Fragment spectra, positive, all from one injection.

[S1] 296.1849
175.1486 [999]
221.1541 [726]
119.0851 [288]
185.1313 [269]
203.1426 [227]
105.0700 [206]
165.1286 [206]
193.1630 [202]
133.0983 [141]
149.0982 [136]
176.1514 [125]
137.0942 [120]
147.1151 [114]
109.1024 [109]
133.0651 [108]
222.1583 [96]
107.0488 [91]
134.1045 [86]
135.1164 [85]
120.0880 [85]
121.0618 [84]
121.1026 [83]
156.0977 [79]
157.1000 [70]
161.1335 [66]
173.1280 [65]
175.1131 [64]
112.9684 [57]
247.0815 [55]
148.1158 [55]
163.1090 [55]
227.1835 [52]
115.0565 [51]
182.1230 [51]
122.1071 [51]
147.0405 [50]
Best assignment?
Composition C16H26NO4+; not identified further. Retention 3.3 min.
Peak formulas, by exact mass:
- 105.0700 C8H9+
- 107.0488 C7H7O+
- 119.0851 C9H11+
- 133.0651 C9H9O+
- 135.1164 C10H15+
- 157.1000 C12H13+
- 175.1486 C13H19+
- 185.1313 C14H17+
- 203.1426 C14H19O+ (loss of C2H7NO3)
- 221.1541 C14H21O2+ (loss of C2H5NO2)

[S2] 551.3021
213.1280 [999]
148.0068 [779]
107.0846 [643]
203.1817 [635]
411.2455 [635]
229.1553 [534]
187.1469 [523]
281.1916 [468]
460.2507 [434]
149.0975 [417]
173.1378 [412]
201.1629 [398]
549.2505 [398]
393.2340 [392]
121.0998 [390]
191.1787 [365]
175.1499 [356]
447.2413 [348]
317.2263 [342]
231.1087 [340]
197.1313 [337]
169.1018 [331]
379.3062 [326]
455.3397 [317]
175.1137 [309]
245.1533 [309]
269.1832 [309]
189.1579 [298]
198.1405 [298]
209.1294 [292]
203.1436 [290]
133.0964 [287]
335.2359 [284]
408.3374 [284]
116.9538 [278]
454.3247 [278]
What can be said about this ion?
No confident match or formula. Retention 3.9 min.

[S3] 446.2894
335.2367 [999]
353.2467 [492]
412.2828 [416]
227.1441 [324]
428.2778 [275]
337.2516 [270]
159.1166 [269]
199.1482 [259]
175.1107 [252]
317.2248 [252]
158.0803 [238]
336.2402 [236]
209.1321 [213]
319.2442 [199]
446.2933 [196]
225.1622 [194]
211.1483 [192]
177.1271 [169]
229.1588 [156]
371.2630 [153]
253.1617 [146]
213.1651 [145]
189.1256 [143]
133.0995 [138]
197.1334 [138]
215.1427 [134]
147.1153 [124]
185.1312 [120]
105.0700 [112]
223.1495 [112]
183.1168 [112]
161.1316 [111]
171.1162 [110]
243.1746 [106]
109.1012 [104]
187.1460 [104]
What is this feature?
Level 3: related to the [M+H-H2O]+ ion of glycohyocholic acid, CC(CCC(=O)NCC(=O)O)C1CCC2C3C(O)C(O)C4CC(O)CCC4(C)C3CCC12C, with -H2 (-2.0157 Da). That gives C26H40NO5+. The link is tentative. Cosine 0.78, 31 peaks. Retention 4.5 min.
Peak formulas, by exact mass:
- 105.0700 C8H9+
- 158.0803 C7H12NO3+
- 159.1166 C12H15+
- 161.1316 C12H17+
- 171.1162 C13H15+
- 175.1107 C12H15O+
- 177.1271 C12H17O+
- 183.1168 C14H15+
- 185.1312 C14H17+
- 199.1482 C15H19+
- 209.1321 C16H17+
- 211.1483 C16H19+
- 229.1588 C16H21O+
- 243.1746 C17H23O+
- 317.2248 C24H29+
- 335.2367 C24H31O+
- 337.2516 C24H33O+
- 353.2467 C24H33O2+ (loss of C2H7NO3)
- 428.2778 C26H38NO4+ (loss of H2O)
- 446.2933 C26H40NO5+ (precursor)

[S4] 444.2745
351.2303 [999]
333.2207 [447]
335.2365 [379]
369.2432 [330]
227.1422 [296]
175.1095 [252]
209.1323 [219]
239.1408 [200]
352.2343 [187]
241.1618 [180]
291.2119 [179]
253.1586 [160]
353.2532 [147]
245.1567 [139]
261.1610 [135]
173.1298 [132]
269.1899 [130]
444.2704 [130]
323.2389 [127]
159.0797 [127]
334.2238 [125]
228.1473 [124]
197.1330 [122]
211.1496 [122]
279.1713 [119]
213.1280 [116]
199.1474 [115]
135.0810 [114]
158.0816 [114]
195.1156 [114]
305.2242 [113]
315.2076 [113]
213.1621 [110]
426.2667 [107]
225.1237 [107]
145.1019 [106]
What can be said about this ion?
Composition C26H38NO5+; not identified further. Retention 4.0 min.
Peak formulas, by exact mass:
- 135.0810 C9H11O+
- 145.1019 C11H13+
- 158.0816 C7H12NO3+
- 159.0797 C11H11O+
- 195.1156 C15H15+
- 197.1330 C15H17+
- 199.1474 C15H19+
- 209.1323 C16H17+
- 227.1422 C16H19O+
- 253.1586 C18H21O+
- 269.1899 C19H25O+
- 333.2207 C24H29O+
- 335.2365 C24H31O+
- 351.2303 C24H31O2+ (loss of C2H7NO3)
- 444.2704 C26H38NO5+ (precursor)

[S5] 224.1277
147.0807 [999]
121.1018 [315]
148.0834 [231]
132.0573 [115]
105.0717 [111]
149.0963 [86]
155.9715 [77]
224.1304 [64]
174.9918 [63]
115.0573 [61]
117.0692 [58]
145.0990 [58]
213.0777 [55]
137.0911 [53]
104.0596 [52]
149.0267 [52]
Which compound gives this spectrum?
Composition C12H18NO3+; not identified further. Retention 3.9 min.
Peak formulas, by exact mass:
- 117.0692 C9H9+
- 121.1018 C9H13+
- 132.0573 C9H8O+•
- 147.0807 C10H11O+ (loss of C2H7NO2)
- 149.0963 C10H13O+ (loss of C2H5NO2)

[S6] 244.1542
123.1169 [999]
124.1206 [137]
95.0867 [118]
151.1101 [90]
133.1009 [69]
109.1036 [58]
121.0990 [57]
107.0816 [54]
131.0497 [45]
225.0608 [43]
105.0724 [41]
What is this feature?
Composition C12H22NO4+; not identified further. Retention 3.2 min.
Peak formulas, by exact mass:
- 123.1169 C9H15+
- 131.0497 C9H7O+
- 133.1009 C10H13+

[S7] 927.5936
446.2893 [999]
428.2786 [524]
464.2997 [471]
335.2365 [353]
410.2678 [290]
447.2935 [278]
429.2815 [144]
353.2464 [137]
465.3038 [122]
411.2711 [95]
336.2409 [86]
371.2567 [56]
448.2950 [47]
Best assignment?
Composition C52H83N2O12+; not identified further. Likely class: Steroids and steroid derivatives. Retention 4.2 min.
Peak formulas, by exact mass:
- 335.2365 C24H31O+
- 353.2464 C24H33O2+
- 371.2567 C24H35O3+
- 410.2678 C26H36NO3+
- 428.2786 C26H38NO4+
- 446.2893 C26H40NO5+
- 464.2997 C26H42NO6+

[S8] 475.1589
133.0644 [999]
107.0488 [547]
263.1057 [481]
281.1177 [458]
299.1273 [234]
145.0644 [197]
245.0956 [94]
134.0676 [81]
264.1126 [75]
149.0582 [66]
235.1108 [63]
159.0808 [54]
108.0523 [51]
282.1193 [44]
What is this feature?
Ion C24H27O10+, likely [M+H]+ of C24H26O10; structure open. Retention 3.6 min.
Peak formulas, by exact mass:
- 107.0488 C7H7O+
- 133.0644 C9H9O+
- 145.0644 C10H9O+
- 159.0808 C11H11O+
- 235.1108 C17H15O+
- 245.0956 C18H13O+
- 263.1057 C18H15O2+
- 281.1177 C18H17O3+
- 299.1273 C18H19O4+
Ranked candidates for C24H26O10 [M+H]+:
- Enterolactone 3''-glucuronide, O=C1OCC(Cc2cccc(OC3OC(C(=O)O)C(O)C(O)C3O)c2)C1Cc1cccc(O)c1 (36%)
- Enterolactone 3'-glucuronide, O=C1OCC(Cc2cccc(O)c2)C1Cc1cccc(OC2OC(C(=O)O)C(O)C(O)C2O)c1 (32%)
- not listed (32%)

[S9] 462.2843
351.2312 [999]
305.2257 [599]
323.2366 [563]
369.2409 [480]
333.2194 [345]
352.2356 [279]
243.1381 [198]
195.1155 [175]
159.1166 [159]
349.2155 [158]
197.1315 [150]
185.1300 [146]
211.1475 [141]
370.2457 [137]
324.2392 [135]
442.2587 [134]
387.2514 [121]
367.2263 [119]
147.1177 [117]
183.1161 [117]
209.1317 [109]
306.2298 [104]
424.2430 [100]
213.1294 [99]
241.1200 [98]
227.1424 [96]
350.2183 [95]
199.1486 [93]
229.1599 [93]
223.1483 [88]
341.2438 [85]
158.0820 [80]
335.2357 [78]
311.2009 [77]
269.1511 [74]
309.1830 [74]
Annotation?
Composition C26H40NO6+; not identified further. Retention 4.0 min.
Peak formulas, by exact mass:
- 159.1166 C12H15+
- 183.1161 C14H15+
- 195.1155 C15H15+
- 197.1315 C15H17+
- 199.1486 C15H19+
- 209.1317 C16H17+
- 211.1475 C16H19+
- 223.1483 C17H19+
- 227.1424 C16H19O+
- 243.1381 C16H19O2+
- 305.2257 C23H29+
- 311.2009 C21H27O2+
- 323.2366 C23H31O+
- 333.2194 C24H29O+
- 335.2357 C24H31O+
- 349.2155 C24H29O2+
- 351.2312 C24H31O2+
- 367.2263 C24H31O3+ (loss of C2H9NO3)
- 369.2409 C24H33O3+ (loss of C2H7NO3)
- 387.2514 C24H35O4+ (loss of C2H5NO2)

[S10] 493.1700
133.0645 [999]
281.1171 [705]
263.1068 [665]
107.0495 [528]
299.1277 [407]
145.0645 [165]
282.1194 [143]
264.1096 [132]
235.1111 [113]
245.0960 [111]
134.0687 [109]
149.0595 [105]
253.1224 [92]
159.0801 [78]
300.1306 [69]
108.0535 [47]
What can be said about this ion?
Ion C24H29O11+, likely [M+H]+ of C24H28O11; structure open. Retention 3.2 min.
Peak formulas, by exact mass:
- 107.0495 C7H7O+
- 133.0645 C9H9O+
- 145.0645 C10H9O+
- 149.0595 C9H9O2+
- 159.0801 C11H11O+
- 235.1111 C17H15O+
- 245.0960 C18H13O+
- 253.1224 C17H17O2+
- 263.1068 C18H15O2+
- 281.1171 C18H17O3+
- 299.1277 C18H19O4+

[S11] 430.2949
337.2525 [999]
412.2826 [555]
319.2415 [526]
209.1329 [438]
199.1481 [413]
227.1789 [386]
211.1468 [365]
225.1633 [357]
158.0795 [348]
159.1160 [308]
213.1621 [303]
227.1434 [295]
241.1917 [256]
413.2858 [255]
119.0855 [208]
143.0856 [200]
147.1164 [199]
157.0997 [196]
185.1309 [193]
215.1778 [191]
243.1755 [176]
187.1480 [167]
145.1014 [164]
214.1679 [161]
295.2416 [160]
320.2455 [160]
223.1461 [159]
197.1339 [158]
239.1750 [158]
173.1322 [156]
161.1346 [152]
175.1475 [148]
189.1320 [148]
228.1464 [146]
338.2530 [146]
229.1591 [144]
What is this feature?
C26H43NO6, seen as [M+H-2H2O]+. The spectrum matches glycocholic acid, O=C(O)CNC(=O)CCC(C)C1CCC2C3C(O)CC4CC(O)CCC4(C)C3CC(O)C12C (MSI level 2). Isomers are not excluded. Retention 4.0 min.
Peak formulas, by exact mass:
- 119.0855 C9H11+
- 143.0856 C11H11+
- 145.1014 C11H13+
- 147.1164 C11H15+
- 159.1160 C12H15+
- 173.1322 C13H17+
- 175.1475 C13H19+
- 187.1480 C14H19+
- 199.1481 C15H19+
- 209.1329 C16H17+
- 211.1468 C16H19+
- 225.1633 C17H21+
- 227.1434 C16H19O+
- 227.1789 C17H23+
- 229.1591 C16H21O+
- 295.2416 C22H31+
- 319.2415 C24H31+
- 337.2525 C24H33O+ (loss of C2H7NO3)
- 412.2826 C26H38NO3+ (loss of H2O)

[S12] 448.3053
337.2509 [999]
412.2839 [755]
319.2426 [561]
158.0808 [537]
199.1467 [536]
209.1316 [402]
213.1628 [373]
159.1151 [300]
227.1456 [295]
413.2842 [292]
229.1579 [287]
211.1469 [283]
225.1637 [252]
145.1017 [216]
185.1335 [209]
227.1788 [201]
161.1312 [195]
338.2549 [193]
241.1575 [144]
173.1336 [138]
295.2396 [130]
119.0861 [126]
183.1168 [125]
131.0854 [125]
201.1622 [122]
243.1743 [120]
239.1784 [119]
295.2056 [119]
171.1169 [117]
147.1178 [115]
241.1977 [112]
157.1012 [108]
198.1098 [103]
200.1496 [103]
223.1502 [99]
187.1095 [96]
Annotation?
C26H43NO6, seen as [M+H-H2O]+. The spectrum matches glycocholic acid, CC(CCC(=O)NCC(=O)O)C1CCC2C3C(O)CC4CC(O)CCC4(C)C3CC(O)C12C (MSI level 2). Stereochemistry is not determined. Retention 4.0 min.
Peak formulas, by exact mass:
- 119.0861 C9H11+
- 145.1017 C11H13+
- 157.1012 C12H13+
- 158.0808 C7H12NO3+ from *C(C)CCC(=O)NCC(=O)O
- 161.1312 C12H17+
- 171.1169 C13H15+
- 183.1168 C14H15+
- 209.1316 C16H17+
- 211.1469 C16H19+
- 213.1628 C16H21+
- 225.1637 C17H21+
- 227.1788 C17H23+
- 229.1579 C16H21O+
- 239.1784 C18H23+
- 241.1575 C17H21O+
- 243.1743 C17H23O+
- 319.2426 C24H31+
- 337.2509 C24H33O+
- 412.2839 C26H38NO3+ (loss of 2 H2O)

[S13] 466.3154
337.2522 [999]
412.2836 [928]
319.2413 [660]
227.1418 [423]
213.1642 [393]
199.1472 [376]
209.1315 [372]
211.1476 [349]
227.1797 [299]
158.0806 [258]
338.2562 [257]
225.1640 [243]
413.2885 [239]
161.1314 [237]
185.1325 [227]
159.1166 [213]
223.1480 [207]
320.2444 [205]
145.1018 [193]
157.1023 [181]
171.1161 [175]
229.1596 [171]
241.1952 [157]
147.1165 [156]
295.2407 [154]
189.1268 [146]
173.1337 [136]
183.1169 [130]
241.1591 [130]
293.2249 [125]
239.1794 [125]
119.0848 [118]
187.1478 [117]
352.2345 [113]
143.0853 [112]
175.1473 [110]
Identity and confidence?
Putatively glycocholic acid (C26H43NO6, [M+H]+): CC(CCC(=O)NCC(=O)O)C1CCC2C3C(O)CC4CC(O)CCC4(C)C3CC(O)C12C. Retention 4.0 min.
Peak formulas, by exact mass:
- 119.0848 C9H11+
- 143.0853 C11H11+
- 145.1018 C11H13+
- 147.1165 C11H15+
- 158.0806 C7H12NO3+ from *C(C)CCC(=O)NCC(=O)O
- 159.1166 C12H15+
- 161.1314 C12H17+
- 171.1161 C13H15+
- 183.1169 C14H15+
- 185.1325 C14H17+
- 187.1478 C14H19+
- 199.1472 C15H19+
- 209.1315 C16H17+
- 211.1476 C16H19+
- 213.1642 C16H21+
- 223.1480 C17H19+
- 225.1640 C17H21+
- 227.1418 C16H19O+
- 227.1797 C17H23+
- 239.1794 C18H23+
- 241.1591 C17H21O+
- 241.1952 C18H25+
- 319.2413 C24H31+
- 337.2522 C24H33O+
- 412.2836 C26H38NO3+ (loss of 3 H2O)

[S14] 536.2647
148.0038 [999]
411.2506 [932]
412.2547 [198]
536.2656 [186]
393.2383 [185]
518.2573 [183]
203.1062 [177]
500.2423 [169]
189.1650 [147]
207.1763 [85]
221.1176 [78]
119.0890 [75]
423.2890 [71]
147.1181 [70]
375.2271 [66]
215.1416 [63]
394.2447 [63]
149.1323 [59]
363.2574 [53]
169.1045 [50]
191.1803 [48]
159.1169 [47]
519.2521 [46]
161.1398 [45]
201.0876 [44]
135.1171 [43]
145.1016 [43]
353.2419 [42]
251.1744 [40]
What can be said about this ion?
[M+Na]+ of C26H43NO7S; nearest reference CC(CCC(=O)NCCS(=O)(=O)O)C1CCC2C3C(O)CC4CC(=O)CCC4(C)C3CC(O)C12C, or a close isomer. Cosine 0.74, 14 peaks. Retention 3.9 min.
Peak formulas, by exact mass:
- 148.0038 C2H7NNaO3S+
- 411.2506 C24H36NaO4+
- 536.2656 C26H43NNaO7S+ (precursor)

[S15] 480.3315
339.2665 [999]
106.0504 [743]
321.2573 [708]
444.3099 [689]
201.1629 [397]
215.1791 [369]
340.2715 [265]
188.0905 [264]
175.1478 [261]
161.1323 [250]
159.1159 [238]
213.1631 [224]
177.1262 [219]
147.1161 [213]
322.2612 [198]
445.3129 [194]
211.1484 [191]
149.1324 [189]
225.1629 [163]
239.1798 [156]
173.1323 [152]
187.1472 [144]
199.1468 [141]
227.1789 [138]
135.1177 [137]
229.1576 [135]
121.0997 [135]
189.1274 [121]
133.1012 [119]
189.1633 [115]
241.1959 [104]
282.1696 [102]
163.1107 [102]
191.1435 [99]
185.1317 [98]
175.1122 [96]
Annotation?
Ion C27H46NO6+, likely [M+H]+ of C27H45NO6; structure open. Retention 4.4 min.
Peak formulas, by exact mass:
- 106.0504 C3H8NO3+
- 133.1012 C10H13+
- 147.1161 C11H15+
- 149.1324 C11H17+
- 159.1159 C12H15+
- 161.1323 C12H17+
- 163.1107 C11H15O+
- 173.1323 C13H17+
- 175.1122 C12H15O+
- 175.1478 C13H19+
- 177.1262 C12H17O+
- 185.1317 C14H17+
- 187.1472 C14H19+
- 188.0905 C8H14NO4+
- 189.1274 C13H17O+
- 189.1633 C14H21+
- 191.1435 C13H19O+
- 199.1468 C15H19+
- 201.1629 C15H21+
- 211.1484 C16H19+
- 213.1631 C16H21+
- 215.1791 C16H23+
- 225.1629 C17H21+
- 227.1789 C17H23+
- 229.1576 C16H21O+
- 239.1798 C18H23+
- 282.1696 C15H24NO4+
- 321.2573 C24H33+
- 339.2665 C24H35O+
- 444.3099 C27H42NO4+ (loss of 2 H2O)

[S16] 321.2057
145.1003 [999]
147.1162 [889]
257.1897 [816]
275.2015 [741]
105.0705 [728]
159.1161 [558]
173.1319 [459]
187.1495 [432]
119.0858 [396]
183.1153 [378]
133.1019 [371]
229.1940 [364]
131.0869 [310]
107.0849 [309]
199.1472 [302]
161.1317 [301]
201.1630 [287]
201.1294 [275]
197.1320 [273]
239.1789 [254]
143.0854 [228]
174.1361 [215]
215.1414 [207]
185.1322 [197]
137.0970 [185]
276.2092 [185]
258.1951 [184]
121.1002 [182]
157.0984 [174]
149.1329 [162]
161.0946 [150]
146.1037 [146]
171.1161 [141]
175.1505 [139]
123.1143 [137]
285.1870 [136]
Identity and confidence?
Ion C19H29O4+, likely [M+H]+ of C19H28O4; structure open. Retention 4.3 min.
Peak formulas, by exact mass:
- 105.0705 C8H9+
- 107.0849 C8H11+
- 119.0858 C9H11+
- 121.1002 C9H13+
- 133.1019 C10H13+
- 143.0854 C11H11+
- 145.1003 C11H13+
- 147.1162 C11H15+
- 149.1329 C11H17+
- 159.1161 C12H15+
- 161.1317 C12H17+
- 171.1161 C13H15+
- 173.1319 C13H17+
- 185.1322 C14H17+
- 199.1472 C15H19+
- 201.1630 C15H21+
- 229.1940 C17H25+ (loss of C2H4O4)
- 239.1789 C18H23+ (loss of CH6O4)
- 257.1897 C18H25O+ (loss of CH2O2 + H2O)
Ranked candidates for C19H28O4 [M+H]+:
- CC12CCC3C(COC(=O)C4CC(O)CCC43C)C1CCC2=O (7%)
- CC12C(=O)OC(=O)CC1CCC1C2CCC2(C)C1CCC2(C)O (3%)
- not listed (90%)

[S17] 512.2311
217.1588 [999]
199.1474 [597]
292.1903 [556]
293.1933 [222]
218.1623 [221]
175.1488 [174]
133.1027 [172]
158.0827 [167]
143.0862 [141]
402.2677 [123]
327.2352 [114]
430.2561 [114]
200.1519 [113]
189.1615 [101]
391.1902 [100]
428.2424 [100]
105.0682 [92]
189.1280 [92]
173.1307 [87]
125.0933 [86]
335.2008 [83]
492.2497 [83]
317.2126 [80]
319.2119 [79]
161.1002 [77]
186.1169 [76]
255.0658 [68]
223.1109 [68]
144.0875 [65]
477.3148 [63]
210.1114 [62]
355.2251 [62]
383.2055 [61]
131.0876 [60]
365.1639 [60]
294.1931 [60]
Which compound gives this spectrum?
No annotation. Retention 3.7 min.

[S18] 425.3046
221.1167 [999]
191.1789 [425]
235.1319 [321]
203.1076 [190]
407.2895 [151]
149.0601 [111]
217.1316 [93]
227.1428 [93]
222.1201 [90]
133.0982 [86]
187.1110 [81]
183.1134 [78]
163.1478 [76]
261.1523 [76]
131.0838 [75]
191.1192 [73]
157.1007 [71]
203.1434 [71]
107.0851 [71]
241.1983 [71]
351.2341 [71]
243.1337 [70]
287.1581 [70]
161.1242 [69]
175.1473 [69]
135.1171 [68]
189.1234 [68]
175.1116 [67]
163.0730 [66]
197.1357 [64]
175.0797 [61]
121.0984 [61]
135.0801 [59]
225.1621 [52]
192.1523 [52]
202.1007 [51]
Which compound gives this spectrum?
Composition C28H41O3+; not identified further. Retention 4.1 min.
Peak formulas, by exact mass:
- 107.0851 C8H11+
- 135.0801 C9H11O+
- 135.1171 C10H15+
- 149.0601 C9H9O2+
- 157.1007 C12H13+
- 163.1478 C12H19+
- 175.1116 C12H15O+
- 175.1473 C13H19+
- 187.1110 C13H15O+
- 191.1789 C14H23+
- 203.1434 C14H19O+
- 221.1167 C13H17O3+
- 227.1428 C16H19O+
- 235.1319 C14H19O3+

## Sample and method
Organism listed for the study: Chordata
Instrument: maXis
Run details: extract: methanol (100%); animal group: mammal; health: no disease reported; method: C18 reverse phase, ESI positive, maXis Impact HD; material: feces (bile acid extract)
Title: TEST Bile Acids
Keywords: Bile Acids
Repository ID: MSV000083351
